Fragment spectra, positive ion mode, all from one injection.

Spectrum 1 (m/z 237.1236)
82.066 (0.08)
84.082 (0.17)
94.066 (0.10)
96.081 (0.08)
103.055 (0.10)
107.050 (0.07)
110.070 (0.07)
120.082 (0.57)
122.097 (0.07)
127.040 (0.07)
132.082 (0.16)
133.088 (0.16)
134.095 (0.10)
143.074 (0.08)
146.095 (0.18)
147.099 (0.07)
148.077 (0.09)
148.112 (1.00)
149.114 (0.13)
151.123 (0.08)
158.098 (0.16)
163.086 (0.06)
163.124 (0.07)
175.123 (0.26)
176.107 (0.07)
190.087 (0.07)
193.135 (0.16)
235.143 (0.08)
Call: The ion is C12H17N2O3+. RT 0.6 min.

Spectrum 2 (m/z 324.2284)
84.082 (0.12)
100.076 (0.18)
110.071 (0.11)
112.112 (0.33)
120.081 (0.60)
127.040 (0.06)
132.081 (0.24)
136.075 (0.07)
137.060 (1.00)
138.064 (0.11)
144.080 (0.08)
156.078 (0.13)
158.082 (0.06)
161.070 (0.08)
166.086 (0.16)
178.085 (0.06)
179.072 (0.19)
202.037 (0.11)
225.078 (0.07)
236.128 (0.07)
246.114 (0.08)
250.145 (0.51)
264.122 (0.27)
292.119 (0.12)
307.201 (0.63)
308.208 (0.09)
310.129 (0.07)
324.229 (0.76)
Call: Best ion formula, uncertain: C17H30N3O3+. RT 0.6 min.
Possible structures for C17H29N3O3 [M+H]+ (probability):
COc1cc(CCC(=O)NCCCNCCCCN)ccc1O (in silico) 0.12
none of these 0.88

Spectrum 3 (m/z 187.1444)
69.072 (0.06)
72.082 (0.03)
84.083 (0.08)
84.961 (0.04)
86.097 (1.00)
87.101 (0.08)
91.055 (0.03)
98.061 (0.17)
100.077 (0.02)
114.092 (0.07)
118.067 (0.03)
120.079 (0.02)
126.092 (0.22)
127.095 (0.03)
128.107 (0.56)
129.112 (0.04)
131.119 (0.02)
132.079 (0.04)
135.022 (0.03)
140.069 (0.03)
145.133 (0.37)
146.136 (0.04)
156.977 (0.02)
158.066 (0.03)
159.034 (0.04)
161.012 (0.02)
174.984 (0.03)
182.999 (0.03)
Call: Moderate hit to N-(5-acetamidopentyl)acetamide, CC(=O)NCCCCCNC(C)=O; C9H18N2O2 as [M+H]+. The formula is firmer than the structure. Belongs to Organic acids and derivatives > Carboxylic acids and derivatives. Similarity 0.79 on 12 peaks. RT 0.6 min.

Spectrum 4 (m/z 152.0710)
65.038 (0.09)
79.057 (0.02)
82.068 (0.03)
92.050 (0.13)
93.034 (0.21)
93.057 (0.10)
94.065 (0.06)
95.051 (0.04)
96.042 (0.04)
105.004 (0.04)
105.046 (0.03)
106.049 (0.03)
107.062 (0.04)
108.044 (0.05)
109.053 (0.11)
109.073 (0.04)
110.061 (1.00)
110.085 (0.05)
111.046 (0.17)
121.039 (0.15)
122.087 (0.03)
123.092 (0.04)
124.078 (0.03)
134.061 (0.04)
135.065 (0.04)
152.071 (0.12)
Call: Acetaminophen, CC(=O)Nc1ccc(O)cc1; C8H9NO2, [M+H]+. No standard was run. RT 0.6 min.
Possible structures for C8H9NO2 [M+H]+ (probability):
Acetaminophen, CC(=O)Nc1ccc(O)cc1 0.92
none of these 0.08

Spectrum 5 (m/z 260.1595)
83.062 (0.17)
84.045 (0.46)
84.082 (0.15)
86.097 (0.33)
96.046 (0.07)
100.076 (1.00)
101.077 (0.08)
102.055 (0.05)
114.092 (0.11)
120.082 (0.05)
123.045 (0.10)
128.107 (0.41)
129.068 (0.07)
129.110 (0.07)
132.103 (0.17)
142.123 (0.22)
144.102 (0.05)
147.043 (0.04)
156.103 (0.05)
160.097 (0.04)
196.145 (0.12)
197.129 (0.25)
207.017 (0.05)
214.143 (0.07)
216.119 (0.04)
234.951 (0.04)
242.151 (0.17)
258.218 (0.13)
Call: C11H22N3O4+; most likely C11H21N3O4 as [M+H]+. No structure assigned. Class: Carboxylic acids and derivatives. RT 0.6 min.

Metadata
Species: Homo sapiens
Mass spectrometer: impact
Run details: material: feces; extract: methanol-water (1:1); method: C18 reverse phase, positive ESI, Bruker Maxis Impact; clinical group: healthy
Study: SEED Grants - - Fecal
